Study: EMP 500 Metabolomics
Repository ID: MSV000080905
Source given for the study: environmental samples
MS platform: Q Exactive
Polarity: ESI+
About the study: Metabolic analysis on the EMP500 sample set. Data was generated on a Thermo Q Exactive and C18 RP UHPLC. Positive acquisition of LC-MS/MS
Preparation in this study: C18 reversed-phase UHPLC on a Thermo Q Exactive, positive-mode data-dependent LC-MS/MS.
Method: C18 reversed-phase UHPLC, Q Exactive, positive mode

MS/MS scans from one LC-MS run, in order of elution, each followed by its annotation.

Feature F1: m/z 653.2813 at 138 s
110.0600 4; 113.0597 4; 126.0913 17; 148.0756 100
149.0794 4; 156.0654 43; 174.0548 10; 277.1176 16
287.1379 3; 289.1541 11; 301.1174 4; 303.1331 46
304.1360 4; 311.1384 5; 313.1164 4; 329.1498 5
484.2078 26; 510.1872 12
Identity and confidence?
Unassigned.

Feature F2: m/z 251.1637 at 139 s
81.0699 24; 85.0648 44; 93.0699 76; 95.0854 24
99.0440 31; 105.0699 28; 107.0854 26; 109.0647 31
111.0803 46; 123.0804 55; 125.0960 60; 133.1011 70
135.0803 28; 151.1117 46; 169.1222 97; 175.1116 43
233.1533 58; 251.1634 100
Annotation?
Composition C15H23O3+; not identified further. Confidence 1.00.
Peak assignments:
  251.1634 C15H23O3+ precursor
  233.1533 C15H21O2+ loss of H2O
  175.1116 C12H15O+ loss of C3H8O2
  169.1222 C10H17O2+ loss of C5H6O
  151.1117 C10H15O+
  135.0803 C9H11O+
  133.1011 C10H13+
  125.0960 C8H13O+
  123.0804 C8H11O+
  111.0803 C7H11O+
  109.0647 C7H9O+
  107.0854 C8H11+
  105.0699 C8H9+
  99.0440 C5H7O2+
  95.0854 C7H11+
  93.0699 C7H9+
  85.0648 C5H9O+
  81.0699 C6H9+

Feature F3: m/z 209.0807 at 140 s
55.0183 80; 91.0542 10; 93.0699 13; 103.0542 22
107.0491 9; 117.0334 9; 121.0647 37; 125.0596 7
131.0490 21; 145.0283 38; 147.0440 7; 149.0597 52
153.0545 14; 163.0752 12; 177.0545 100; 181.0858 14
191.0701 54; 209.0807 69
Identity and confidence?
Putatively Sinapaldehyde (C11H12O4, [M+H]+): COc1cc(C=CC=O)cc(OC)c1O Regioisomers cannot be ruled out by MS2.
Peak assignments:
  209.0807 C11H13O4+ precursor
  191.0701 C11H11O3+ loss of H2O
  177.0545 C10H9O3+ feruloyl acylium
  153.0545 C8H9O3+ (*c1cc(OC)c(O)c(OC)c1)
  149.0597 C9H9O2+ loss of C2H4O2
  147.0440 C9H7O2+ coumaroyl acylium
  145.0283 C9H5O2+ loss of C2H8O2
  131.0490 C9H7O+ loss of C2H6O3
  121.0647 C8H9O+ loss of C3H4O3
  117.0334 C8H5O+ loss of C3H8O3
  107.0491 C7H7O+
  103.0542 C8H7+
  93.0699 C7H9+
  91.0542 C7H7+ benzyl/tropylium
  55.0183 C3H3O+

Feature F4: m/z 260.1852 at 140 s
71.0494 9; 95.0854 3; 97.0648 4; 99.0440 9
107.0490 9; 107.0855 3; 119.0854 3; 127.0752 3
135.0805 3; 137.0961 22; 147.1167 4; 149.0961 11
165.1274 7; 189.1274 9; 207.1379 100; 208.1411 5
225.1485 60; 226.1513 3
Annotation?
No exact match. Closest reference: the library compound, CC(C)(O)C1CC=C(CCO)C(O)C1 ([M+NH4]+ 218.1751), shifted by +42.0106 (+C2H2O). So [M+NH4]+ of C13H22O4. Treat the relationship as a lead only.
Peak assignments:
  225.1485 C13H21O3+ loss of H2O + NH3
  207.1379 C13H19O2+ loss of 2 H2O + NH3
  189.1274 C13H17O+ loss of H9NO3
  165.1274 C11H17O+ loss of C2H9NO3
  149.0961 C10H13O+
  147.1167 C11H15+
  137.0961 C9H13O+
  135.0805 C9H11O+
  119.0854 C9H11+
  107.0855 C8H11+
  97.0648 C6H9O+
  95.0854 C7H11+

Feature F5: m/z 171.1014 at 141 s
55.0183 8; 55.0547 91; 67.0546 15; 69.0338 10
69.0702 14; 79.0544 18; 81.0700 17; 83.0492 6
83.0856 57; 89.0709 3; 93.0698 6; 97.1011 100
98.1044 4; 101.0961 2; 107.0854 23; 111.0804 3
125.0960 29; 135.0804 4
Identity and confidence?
Composition C9H15O3+; not identified further. Confidence 1.00.
Peak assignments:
  125.0960 C8H13O+ loss of CH2O2
  107.0854 C8H11+ loss of CH2O2 + H2O
  97.1011 C7H13+ loss of C2H2O3
  93.0698 C7H9+ loss of C2H6O3
  83.0856 C6H11+ loss of C3H4O3
  83.0492 C5H7O+ loss of C4H8O2
  81.0700 C6H9+ loss of C3H6O3
  79.0544 C6H7+ loss of C3H8O3
  69.0702 C5H9+
  69.0338 C4H5O+
  67.0546 C5H7+
  55.0547 C4H7+
  55.0183 C3H3O+

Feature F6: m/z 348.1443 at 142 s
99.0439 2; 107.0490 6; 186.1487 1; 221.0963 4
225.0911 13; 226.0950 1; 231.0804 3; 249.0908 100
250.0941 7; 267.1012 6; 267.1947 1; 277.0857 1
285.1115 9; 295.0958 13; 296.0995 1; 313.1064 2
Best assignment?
Ion C18H22NO6+, likely [M+NH4]+ of C18H18O6; structure open. Confidence 0.95.
Peak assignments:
  295.0958 C18H15O4+ loss of 2 H2O + NH3
  285.1115 C17H17O4+ loss of CH5NO2
  267.1012 C17H15O3+ loss of CH7NO3
  249.0908 C17H13O2+ loss of CH9NO4
  225.0911 C15H13O2+
  221.0963 C16H13O+
  107.0490 C7H7O+

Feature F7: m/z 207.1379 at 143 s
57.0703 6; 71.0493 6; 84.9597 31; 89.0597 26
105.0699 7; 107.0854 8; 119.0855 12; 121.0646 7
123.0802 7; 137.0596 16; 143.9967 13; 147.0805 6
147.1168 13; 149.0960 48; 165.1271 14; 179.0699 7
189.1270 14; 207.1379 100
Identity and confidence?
Composition C13H19O2+; not identified further. Confidence 1.00.
Peak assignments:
  207.1379 C13H19O2+ precursor
  189.1270 C13H17O+ loss of H2O
  165.1271 C11H17O+ loss of C2H2O
  149.0960 C10H13O+ loss of C3H6O
  147.1168 C11H15+ loss of C2H4O2
  147.0805 C10H11O+ loss of C3H8O
  137.0596 C8H9O2+ loss of C5H10
  123.0802 C8H11O+ loss of C5H8O
  121.0646 C8H9O+ loss of C5H10O
  119.0855 C9H11+ loss of C4H8O2
  107.0854 C8H11+
  105.0699 C8H9+
  71.0493 C4H7O+
  57.0703 C4H9+

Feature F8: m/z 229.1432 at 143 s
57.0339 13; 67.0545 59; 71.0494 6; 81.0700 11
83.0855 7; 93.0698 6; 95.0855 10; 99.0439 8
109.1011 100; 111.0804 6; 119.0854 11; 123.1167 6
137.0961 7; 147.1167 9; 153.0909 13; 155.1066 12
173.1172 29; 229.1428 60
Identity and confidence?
Ion C12H21O4+, likely [M+H]+ of C12H20O4; structure open. Confidence 0.94.
Peak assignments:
  229.1428 C12H21O4+ precursor
  173.1172 C9H17O3+ loss of C3H4O
  155.1066 C9H15O2+ loss of C3H6O2
  153.0909 C9H13O2+ loss of C3H8O2
  147.1167 C11H15+ loss of CH6O4
  137.0961 C9H13O+ loss of C3H8O3
  123.1167 C9H15+
  119.0854 C9H11+
  111.0804 C7H11O+
  109.1011 C8H13+
  99.0439 C5H7O2+
  95.0855 C7H11+
  93.0698 C7H9+
  83.0855 C6H11+
  81.0700 C6H9+
  71.0494 C4H7O+
  67.0545 C5H7+
  57.0339 C3H5O+

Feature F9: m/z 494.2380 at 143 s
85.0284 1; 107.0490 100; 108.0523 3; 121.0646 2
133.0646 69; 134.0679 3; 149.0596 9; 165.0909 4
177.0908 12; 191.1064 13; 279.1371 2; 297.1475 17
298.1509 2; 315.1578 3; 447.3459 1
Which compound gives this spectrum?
Neutral formula C25H32O9 ([M+NH4]+); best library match 1,7-bis(4-hydroxyphenyl)-5-[(2R,3R,4S,5S,6R)-3,4,5-trihydroxy-6-(hydroxymethyl)oxan-2-yl]oxyheptan-3-one, SMILES O=C(CCc1ccc(O)cc1)CC(CCc1ccc(O)cc1)OC1OC(CO)C(O)C(O)C1O. A positional isomer or stereoisomer could give the same spectrum.
Peak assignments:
  315.1578 C19H23O4+
  297.1475 C19H21O3+
  191.1064 C12H15O2+
  177.0908 C11H13O2+
  165.0909 C10H13O2+
  149.0596 C9H9O2+
  133.0646 C9H9O+
  121.0646 C8H9O+
  107.0490 C7H7O+
  85.0284 C4H5O2+

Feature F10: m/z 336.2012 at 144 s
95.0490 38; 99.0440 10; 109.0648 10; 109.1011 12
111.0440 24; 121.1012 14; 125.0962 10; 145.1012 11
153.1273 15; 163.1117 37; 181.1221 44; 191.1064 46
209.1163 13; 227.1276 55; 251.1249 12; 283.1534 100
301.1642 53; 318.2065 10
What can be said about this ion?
Ion C15H30NO7+, likely [M+NH4]+ of C15H26O7; structure open. Confidence 0.94.
Peak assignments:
  301.1642 C15H25O6+ loss of H2O + NH3
  283.1534 C15H23O5+ loss of 2 H2O + NH3
  227.1276 C12H19O4+
  209.1163 C12H17O3+
  191.1064 C12H15O2+
  181.1221 C11H17O2+
  163.1117 C11H15O+
  153.1273 C10H17O+
  145.1012 C11H13+
  125.0962 C8H13O+
  121.1012 C9H13+
  111.0440 C6H7O2+
  109.1011 C8H13+
  109.0648 C7H9O+
  99.0440 C5H7O2+
  95.0490 C6H7O+

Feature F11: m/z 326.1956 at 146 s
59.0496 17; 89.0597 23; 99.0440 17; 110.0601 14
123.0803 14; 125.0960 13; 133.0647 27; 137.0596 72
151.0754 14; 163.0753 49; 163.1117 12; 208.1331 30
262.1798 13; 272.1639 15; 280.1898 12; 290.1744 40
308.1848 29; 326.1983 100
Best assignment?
No annotation.

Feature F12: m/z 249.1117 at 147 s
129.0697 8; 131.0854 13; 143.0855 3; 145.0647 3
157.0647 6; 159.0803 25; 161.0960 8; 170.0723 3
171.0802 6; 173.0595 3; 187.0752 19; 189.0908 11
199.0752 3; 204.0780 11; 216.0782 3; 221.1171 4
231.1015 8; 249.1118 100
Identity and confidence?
Composition C14H17O4+; not identified further. Confidence 1.00.
Peak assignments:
  249.1118 C14H17O4+ precursor
  231.1015 C14H15O3+ loss of H2O
  221.1171 C13H17O3+ loss of CO
  216.0782 C13H12O3+•
  204.0780 C12H12O3+•
  199.0752 C13H11O2+ loss of CH6O2
  189.0908 C12H13O2+ loss of C2H4O2
  187.0752 C12H11O2+ loss of C2H6O2
  173.0595 C11H9O2+ loss of C3H8O2
  171.0802 C12H11O+ loss of C2H6O3
  170.0723 C12H10O+•
  161.0960 C11H13O+ loss of C3H4O3
  159.0803 C11H11O+ loss of C3H6O3
  157.0647 C11H9O+ loss of C3H8O3
  145.0647 C10H9O+
  143.0855 C11H11+
  131.0854 C10H11+
  129.0697 C10H9+

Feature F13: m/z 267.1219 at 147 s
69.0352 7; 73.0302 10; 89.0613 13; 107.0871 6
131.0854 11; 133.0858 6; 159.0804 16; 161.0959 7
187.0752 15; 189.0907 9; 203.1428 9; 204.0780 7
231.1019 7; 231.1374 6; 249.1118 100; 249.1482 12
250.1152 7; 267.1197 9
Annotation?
Ion C14H19O5+, likely [M+H]+ of C14H18O5; structure open. Confidence 0.90.
Peak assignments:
  267.1197 C14H19O5+ precursor
  249.1118 C14H17O4+ loss of H2O
  231.1019 C14H15O3+ loss of 2 H2O
  189.0907 C12H13O2+ loss of C2H6O3
  187.0752 C12H11O2+ loss of C2H8O3
  161.0959 C11H13O+
  159.0804 C11H11O+
  133.0858 C6H13O3+
  131.0854 C10H11+

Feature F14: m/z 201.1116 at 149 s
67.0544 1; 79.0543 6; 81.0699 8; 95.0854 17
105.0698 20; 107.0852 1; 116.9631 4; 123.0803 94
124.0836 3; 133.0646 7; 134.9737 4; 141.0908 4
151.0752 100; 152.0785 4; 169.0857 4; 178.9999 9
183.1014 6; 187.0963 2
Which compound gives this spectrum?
Composition C10H17O4+; not identified further. Confidence 1.00.
Peak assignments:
  183.1014 C10H15O3+ loss of H2O
  151.0752 C9H11O2+ loss of CH6O2
  141.0908 C8H13O2+ loss of C2H4O2
  133.0646 C9H9O+ loss of CH8O3
  123.0803 C8H11O+ loss of C2H6O3
  105.0698 C8H9+ loss of C2H8O4
  95.0854 C7H11+
  81.0699 C6H9+
  79.0543 C6H7+

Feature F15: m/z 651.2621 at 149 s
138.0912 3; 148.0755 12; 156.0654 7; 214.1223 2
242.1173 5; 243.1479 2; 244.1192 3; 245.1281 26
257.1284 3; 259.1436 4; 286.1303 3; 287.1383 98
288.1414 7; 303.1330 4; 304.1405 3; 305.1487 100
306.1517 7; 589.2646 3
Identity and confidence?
No confident match or formula.

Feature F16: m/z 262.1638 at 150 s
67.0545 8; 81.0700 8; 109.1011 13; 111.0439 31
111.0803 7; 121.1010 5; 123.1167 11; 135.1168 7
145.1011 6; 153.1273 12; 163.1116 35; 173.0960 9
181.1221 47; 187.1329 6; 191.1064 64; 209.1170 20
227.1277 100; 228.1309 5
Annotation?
Ion C12H24NO5+, likely [M+NH4]+ of C12H20O5; structure open. Confidence 0.98.
Peak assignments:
  227.1277 C12H19O4+ loss of H2O + NH3
  209.1170 C12H17O3+ loss of 2 H2O + NH3
  191.1064 C12H15O2+ loss of H9NO3
  187.1329 C10H19O3+ loss of C2H5NO2
  181.1221 C11H17O2+ loss of CH7NO3
  173.0960 C12H13O+ loss of H11NO4
  163.1116 C11H15O+ loss of CH9NO4
  153.1273 C10H17O+
  145.1011 C11H13+
  135.1168 C10H15+
  123.1167 C9H15+
  121.1010 C9H13+
  111.0803 C7H11O+
  111.0439 C6H7O2+
  109.1011 C8H13+
  81.0700 C6H9+
  67.0545 C5H7+
Possible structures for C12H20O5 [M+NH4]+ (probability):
  4-Oxododecanedioic acid, O=C(O)CCCCCCCC(=O)CCC(=O)O 0.30
  6-Oxododecanedioic acid, O=C(O)CCCCCC(=O)CCCCC(=O)O 0.04
  none of these 0.66

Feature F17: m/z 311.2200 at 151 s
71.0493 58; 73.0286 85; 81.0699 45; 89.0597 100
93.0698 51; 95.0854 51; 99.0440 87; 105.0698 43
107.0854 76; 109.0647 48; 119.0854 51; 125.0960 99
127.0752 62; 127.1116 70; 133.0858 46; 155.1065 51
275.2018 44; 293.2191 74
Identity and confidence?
Ion C18H31O4+, likely [M+H]+ of C18H30O4; structure open. Confidence 0.90.
Peak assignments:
  275.2018 C18H27O2+ loss of 2 H2O
  155.1065 C9H15O2+
  127.1116 C8H15O+
  127.0752 C7H11O2+
  125.0960 C8H13O+
  119.0854 C9H11+
  109.0647 C7H9O+
  107.0854 C8H11+
  105.0698 C8H9+
  99.0440 C5H7O2+
  95.0854 C7H11+
  93.0698 C7H9+
  81.0699 C6H9+
  73.0286 C3H5O2+
  71.0493 C4H7O+

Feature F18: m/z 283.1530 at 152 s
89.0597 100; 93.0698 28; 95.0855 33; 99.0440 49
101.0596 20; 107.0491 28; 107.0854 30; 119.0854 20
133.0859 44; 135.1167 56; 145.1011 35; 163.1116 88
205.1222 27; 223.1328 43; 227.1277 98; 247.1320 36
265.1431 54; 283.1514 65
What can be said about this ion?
Unassigned.

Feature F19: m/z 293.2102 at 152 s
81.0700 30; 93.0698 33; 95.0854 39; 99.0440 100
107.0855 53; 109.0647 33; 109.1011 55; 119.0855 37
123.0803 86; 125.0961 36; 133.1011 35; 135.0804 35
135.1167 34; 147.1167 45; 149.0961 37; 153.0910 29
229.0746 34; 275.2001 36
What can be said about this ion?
Composition C18H29O3+; not identified further. Confidence 1.00.
Peak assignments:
  275.2001 C18H27O2+ loss of H2O
  153.0910 C9H13O2+
  149.0961 C10H13O+
  147.1167 C11H15+
  135.1167 C10H15+
  135.0804 C9H11O+
  133.1011 C10H13+
  125.0961 C8H13O+
  123.0803 C8H11O+
  119.0855 C9H11+
  109.1011 C8H13+
  109.0647 C7H9O+
  107.0855 C8H11+
  99.0440 C5H7O2+
  95.0854 C7H11+
  93.0698 C7H9+
  81.0700 C6H9+

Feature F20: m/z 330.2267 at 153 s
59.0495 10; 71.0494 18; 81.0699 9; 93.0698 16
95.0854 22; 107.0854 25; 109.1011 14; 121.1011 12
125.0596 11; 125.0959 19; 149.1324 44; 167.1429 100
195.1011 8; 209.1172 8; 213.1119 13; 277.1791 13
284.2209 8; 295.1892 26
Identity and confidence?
Ion C17H32NO5+, likely [M+NH4]+ of C17H28O5; structure open. Confidence 0.94.
Peak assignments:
  295.1892 C17H27O4+ loss of H2O + NH3
  284.2209 C16H30NO3+ loss of CH2O2
  277.1791 C17H25O3+ loss of 2 H2O + NH3
  213.1119 C11H17O4+
  167.1429 C11H19O+
  149.1324 C11H17+
  125.0959 C8H13O+
  125.0596 C7H9O2+
  121.1011 C9H13+
  109.1011 C8H13+
  107.0854 C8H11+
  95.0854 C7H11+
  93.0698 C7H9+
  81.0699 C6H9+
  71.0494 C4H7O+
  59.0495 C3H7O+

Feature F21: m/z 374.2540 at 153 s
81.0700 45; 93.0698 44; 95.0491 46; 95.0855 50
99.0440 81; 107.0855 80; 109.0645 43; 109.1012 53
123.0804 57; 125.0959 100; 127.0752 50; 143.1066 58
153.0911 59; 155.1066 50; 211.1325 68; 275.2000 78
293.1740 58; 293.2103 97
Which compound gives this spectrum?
Ion C19H36NO6+, likely [M+NH4]+ of C19H32O6; structure open. Confidence 0.91.
Peak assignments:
  293.2103 C18H29O3+ loss of CH7NO3
  293.1740 C17H25O4+ loss of C2H11NO2
  275.2000 C18H27O2+ loss of CH9NO4
  211.1325 C12H19O3+
  155.1066 C9H15O2+
  153.0911 C9H13O2+
  143.1066 C8H15O2+
  127.0752 C7H11O2+
  125.0959 C8H13O+
  123.0804 C8H11O+
  109.1012 C8H13+
  109.0645 C7H9O+
  107.0855 C8H11+
  99.0440 C5H7O2+
  95.0855 C7H11+
  95.0491 C6H7O+
  93.0698 C7H9+
  81.0700 C6H9+

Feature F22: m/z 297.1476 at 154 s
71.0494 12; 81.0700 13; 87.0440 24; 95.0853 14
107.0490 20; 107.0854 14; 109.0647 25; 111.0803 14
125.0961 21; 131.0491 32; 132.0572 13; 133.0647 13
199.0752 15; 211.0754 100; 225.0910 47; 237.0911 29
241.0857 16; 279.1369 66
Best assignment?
Composition C19H21O3+; not identified further. Confidence 1.00.
Peak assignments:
  279.1369 C19H19O2+ loss of H2O
  241.0857 C15H13O3+ loss of C4H8
  237.0911 C16H13O2+ loss of C3H8O
  225.0910 C15H13O2+ loss of C4H8O
  211.0754 C14H11O2+ loss of C5H10O
  199.0752 C13H11O2+ loss of C6H10O
  133.0647 C9H9O+
  132.0572 C9H8O+•
  131.0491 C9H7O+
  125.0961 C8H13O+
  111.0803 C7H11O+
  109.0647 C7H9O+
  107.0854 C8H11+
  107.0490 C7H7O+
  95.0853 C7H11+
  87.0440 C4H7O2+
  81.0700 C6H9+
  71.0494 C4H7O+

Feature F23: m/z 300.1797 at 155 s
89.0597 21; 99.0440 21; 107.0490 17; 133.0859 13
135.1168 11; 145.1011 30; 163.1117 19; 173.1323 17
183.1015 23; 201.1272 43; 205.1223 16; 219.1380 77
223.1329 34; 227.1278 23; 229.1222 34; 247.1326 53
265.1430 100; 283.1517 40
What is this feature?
Ion C15H26NO5+, likely [M+NH4]+ of C15H22O5; structure open. Confidence 0.94.
Peak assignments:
  265.1430 C15H21O4+ loss of H2O + NH3
  247.1326 C15H19O3+ loss of 2 H2O + NH3
  229.1222 C15H17O2+ loss of H9NO3
  227.1278 C12H19O4+ loss of C3H7NO
  223.1329 C13H19O3+ loss of C2H7NO2
  219.1380 C14H19O2+ loss of CH7NO3
  205.1223 C13H17O2+ loss of C2H9NO3
  201.1272 C14H17O+ loss of CH9NO4
  183.1015 C10H15O3+
  173.1323 C13H17+
  163.1117 C11H15O+
  145.1011 C11H13+
  135.1168 C10H15+
  133.0859 C6H13O3+
  107.0490 C7H7O+
  99.0440 C5H7O2+
  89.0597 C4H9O2+

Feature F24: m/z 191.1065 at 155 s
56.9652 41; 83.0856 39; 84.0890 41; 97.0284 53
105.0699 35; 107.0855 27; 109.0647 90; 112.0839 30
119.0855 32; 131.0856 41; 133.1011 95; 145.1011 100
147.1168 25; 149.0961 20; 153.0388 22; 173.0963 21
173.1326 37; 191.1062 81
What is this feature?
Composition C12H15O2+; not identified further. Confidence 1.00.
Peak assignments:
  191.1062 C12H15O2+ precursor
  173.0963 C12H13O+ loss of H2O
  149.0961 C10H13O+ loss of C2H2O
  147.1168 C11H15+ loss of CO2
  145.1011 C11H13+ loss of CH2O2
  133.1011 C10H13+ loss of C2H2O2
  131.0856 C10H11+ loss of C2H4O2
  119.0855 C9H11+ loss of C3H4O2
  109.0647 C7H9O+ loss of C5H6O
  107.0855 C8H11+ loss of C4H4O2
  105.0699 C8H9+ loss of C4H6O2
  97.0284 C5H5O2+ loss of C7H10
  83.0856 C6H11+

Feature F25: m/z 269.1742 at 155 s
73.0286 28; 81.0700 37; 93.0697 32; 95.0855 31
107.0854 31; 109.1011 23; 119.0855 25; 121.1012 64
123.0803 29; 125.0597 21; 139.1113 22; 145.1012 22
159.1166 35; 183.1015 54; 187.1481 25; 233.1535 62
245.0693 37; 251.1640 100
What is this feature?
Composition C15H25O4+; not identified further. Confidence 1.00.
Peak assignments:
  251.1640 C15H23O3+ loss of H2O
  233.1535 C15H21O2+ loss of 2 H2O
  187.1481 C14H19+ loss of CH6O4
  183.1015 C10H15O3+ loss of C5H10O
  159.1166 C12H15+
  145.1012 C11H13+
  139.1113 C9H15O+
  125.0597 C7H9O2+
  123.0803 C8H11O+
  121.1012 C9H13+
  119.0855 C9H11+
  109.1011 C8H13+
  107.0854 C8H11+
  95.0855 C7H11+
  93.0697 C7H9+
  81.0700 C6H9+
  73.0286 C3H5O2+

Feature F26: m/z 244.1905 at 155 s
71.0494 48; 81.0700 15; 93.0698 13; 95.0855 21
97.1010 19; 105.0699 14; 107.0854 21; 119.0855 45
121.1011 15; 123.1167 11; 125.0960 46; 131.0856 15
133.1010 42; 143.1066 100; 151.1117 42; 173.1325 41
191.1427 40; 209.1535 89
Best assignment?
Ion C13H26NO3+, likely [M+NH4]+ of C13H22O3; structure open. Confidence 0.95.
Peak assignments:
  209.1535 C13H21O2+ loss of H2O + NH3
  191.1427 C13H19O+ loss of 2 H2O + NH3
  173.1325 C13H17+ loss of H9NO3
  151.1117 C10H15O+ loss of C3H11NO2
  143.1066 C8H15O2+
  133.1010 C10H13+
  131.0856 C10H11+
  125.0960 C8H13O+
  123.1167 C9H15+
  121.1011 C9H13+
  119.0855 C9H11+
  107.0854 C8H11+
  105.0699 C8H9+
  97.1010 C7H13+
  95.0855 C7H11+
  93.0698 C7H9+
  81.0700 C6H9+
  71.0494 C4H7O+

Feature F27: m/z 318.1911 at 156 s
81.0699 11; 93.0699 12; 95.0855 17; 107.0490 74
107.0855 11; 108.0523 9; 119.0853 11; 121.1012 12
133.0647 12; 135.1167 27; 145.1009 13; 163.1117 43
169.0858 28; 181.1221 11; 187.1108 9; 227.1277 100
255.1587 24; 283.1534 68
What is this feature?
Ion C15H28NO6+, likely [M+NH4]+ of C15H24O6; structure open. Confidence 0.94.
Peak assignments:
  283.1534 C15H23O5+ loss of H2O + NH3
  255.1587 C14H23O4+ loss of CH5NO2
  227.1277 C12H19O4+ loss of C3H9NO2
  187.1108 C13H15O+
  181.1221 C11H17O2+
  169.0858 C9H13O3+
  163.1117 C11H15O+
  145.1009 C11H13+
  135.1167 C10H15+
  133.0647 C9H9O+
  121.1012 C9H13+
  119.0853 C9H11+
  107.0855 C8H11+
  107.0490 C7H7O+
  95.0855 C7H11+
  93.0699 C7H9+
  81.0699 C6H9+

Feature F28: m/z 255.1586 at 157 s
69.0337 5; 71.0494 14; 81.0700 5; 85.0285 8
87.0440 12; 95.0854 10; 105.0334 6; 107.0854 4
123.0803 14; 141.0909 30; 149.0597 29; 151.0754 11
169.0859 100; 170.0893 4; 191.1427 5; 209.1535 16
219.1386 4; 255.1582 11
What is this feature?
Composition C14H23O4+; not identified further. Confidence 0.99.
Peak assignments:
  255.1582 C14H23O4+ precursor
  219.1386 C14H19O2+ loss of 2 H2O
  209.1535 C13H21O2+ loss of CH2O2
  191.1427 C13H19O+ loss of CH2O2 + H2O
  169.0859 C9H13O3+ loss of C5H10O
  151.0754 C9H11O2+
  141.0909 C8H13O2+
  123.0803 C8H11O+
  105.0334 C7H5O+
  95.0854 C7H11+
  87.0440 C4H7O2+
  85.0285 C4H5O2+
  81.0700 C6H9+
  71.0494 C4H7O+
  69.0337 C4H5O+

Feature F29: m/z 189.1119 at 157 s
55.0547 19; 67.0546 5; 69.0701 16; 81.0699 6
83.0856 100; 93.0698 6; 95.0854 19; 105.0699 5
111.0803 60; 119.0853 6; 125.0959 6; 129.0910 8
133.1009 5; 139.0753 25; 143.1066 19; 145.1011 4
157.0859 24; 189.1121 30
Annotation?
Composition C9H17O4+; not identified further. Confidence 1.00.
Peak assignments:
  189.1121 C9H17O4+ precursor
  157.0859 C8H13O3+ loss of CH4O
  143.1066 C8H15O2+ loss of CH2O2
  139.0753 C8H11O2+ loss of CH6O2
  129.0910 C7H13O2+ loss of C2H4O2
  125.0959 C8H13O+ loss of CH2O2 + H2O
  111.0803 C7H11O+ loss of C2H6O3
  105.0699 C8H9+ loss of CH8O4
  95.0854 C7H11+ loss of C2H6O4
  93.0698 C7H9+ loss of C2H8O4
  83.0856 C6H11+
  81.0699 C6H9+
  69.0701 C5H9+
  67.0546 C5H7+
  55.0547 C4H7+
